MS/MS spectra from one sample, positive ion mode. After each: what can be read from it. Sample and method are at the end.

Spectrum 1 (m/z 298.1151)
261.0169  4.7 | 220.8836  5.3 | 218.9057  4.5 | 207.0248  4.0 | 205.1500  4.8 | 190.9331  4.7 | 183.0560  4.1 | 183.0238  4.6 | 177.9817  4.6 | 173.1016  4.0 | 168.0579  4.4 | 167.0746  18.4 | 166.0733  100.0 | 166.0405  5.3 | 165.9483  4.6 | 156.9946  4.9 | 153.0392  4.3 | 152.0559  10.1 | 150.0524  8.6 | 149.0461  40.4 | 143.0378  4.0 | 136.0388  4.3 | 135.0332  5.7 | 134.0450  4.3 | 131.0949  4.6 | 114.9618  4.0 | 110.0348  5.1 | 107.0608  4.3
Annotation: Composition C11H16N5O5+; not identified further. Class: Purine nucleosides. Retention time: 0.5 min.

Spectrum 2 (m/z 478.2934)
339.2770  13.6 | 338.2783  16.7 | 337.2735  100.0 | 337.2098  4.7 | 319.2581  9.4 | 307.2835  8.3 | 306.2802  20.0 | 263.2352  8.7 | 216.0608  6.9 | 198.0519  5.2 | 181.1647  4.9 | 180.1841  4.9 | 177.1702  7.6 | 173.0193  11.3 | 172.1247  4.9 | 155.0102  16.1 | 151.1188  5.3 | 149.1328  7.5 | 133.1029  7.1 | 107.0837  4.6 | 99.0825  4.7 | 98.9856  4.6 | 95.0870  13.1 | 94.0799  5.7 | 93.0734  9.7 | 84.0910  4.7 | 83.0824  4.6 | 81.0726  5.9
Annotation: [M+H]+ of LPE 18:2, C23H44NO7P (rule-based lipid annotation). Retention time: 6.3 min.

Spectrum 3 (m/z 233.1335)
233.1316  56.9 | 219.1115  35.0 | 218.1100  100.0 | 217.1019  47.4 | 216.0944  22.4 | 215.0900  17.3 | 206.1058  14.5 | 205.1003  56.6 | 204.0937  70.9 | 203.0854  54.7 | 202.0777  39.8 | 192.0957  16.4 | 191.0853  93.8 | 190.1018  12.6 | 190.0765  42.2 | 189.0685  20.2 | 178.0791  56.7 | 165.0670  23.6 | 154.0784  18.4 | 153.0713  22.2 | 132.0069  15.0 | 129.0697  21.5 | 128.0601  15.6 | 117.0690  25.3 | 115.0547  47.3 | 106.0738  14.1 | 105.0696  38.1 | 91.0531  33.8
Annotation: Composition C18H17+; not identified further. Class: Dibenzocycloheptenes. Retention time: 4.7 min.

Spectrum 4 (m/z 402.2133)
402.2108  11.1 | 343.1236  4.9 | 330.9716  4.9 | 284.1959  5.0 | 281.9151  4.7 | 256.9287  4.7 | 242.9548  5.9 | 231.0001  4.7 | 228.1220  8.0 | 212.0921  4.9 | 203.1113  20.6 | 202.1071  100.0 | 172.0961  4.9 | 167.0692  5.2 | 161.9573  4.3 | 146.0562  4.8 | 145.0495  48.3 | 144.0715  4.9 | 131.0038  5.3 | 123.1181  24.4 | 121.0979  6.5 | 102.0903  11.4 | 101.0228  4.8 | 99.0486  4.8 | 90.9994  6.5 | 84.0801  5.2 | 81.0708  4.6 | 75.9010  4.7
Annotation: Likely formula C19H31NO8 ([M+H]+, ion C19H32NO8+). Class: Carboxylic acids and derivatives. Retention time: 2.5 min.
Possible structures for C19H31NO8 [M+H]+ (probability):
- CC1(C)CC(OC(=O)CCC(=O)O)CC(C)(C)N1CCOC(=O)CCC(=O)O (in silico): 0.22
- not listed: 0.78

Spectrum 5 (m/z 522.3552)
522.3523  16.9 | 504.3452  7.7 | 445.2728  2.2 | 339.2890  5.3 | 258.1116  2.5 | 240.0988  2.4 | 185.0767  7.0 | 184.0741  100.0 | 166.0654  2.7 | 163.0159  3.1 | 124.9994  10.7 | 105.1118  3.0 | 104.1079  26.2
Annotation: LPC 18:1, C26H52NO7P, [M+H]+; lysophosphatidylcholine by its class-specific fragments. The chain is known only by its carbons and double bonds. Retention time: 6.7 min.

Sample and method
Organism or sample type: Homo sapiens
MS platform: maXis
Sample: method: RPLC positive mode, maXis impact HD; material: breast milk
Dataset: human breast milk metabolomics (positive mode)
Keywords: breast milk, prenatal, drugs
